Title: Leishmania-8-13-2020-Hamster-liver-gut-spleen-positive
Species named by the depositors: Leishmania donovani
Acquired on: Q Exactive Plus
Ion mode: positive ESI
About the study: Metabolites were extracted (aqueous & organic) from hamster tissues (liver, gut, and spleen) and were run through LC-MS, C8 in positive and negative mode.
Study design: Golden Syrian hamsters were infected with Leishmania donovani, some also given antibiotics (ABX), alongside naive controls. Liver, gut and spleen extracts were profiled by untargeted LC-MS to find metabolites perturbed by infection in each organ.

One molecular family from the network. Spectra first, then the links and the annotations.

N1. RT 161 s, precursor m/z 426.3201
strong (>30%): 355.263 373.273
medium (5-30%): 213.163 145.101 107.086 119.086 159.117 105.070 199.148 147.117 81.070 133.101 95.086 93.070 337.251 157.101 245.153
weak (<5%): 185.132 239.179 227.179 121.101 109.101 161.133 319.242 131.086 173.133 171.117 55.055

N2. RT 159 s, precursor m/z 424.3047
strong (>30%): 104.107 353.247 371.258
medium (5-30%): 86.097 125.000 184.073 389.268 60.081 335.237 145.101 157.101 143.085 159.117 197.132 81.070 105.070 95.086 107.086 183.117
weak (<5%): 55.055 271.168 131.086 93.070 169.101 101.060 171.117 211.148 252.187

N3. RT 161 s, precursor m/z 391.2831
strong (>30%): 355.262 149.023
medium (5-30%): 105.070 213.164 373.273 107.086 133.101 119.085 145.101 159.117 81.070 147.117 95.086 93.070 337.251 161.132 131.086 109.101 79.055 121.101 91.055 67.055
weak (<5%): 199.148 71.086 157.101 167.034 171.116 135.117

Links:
N1 - N3: 35.037 (+H5NO)
N1 - N2: 2.015 (+H2)

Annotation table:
N1: [M+NH4]+, C24H40O5, CC(CCC(=O)O)C1CCC2C3C(O)CC4CC(O)CCC4(C)C3CC(O)C12C, cholic acid [level 2] Isomers are not excluded.
N3: [M+H-H2O]+ of cholic acid (C24H40O5); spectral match. CC(CCC(=O)O)C1CCC2C3C(O)CC4CC(O)CCC4(C)C3CC(O)C12C
N2: Ion formula C24H42NO5+; adduct and structure open. Confidence 0.95.
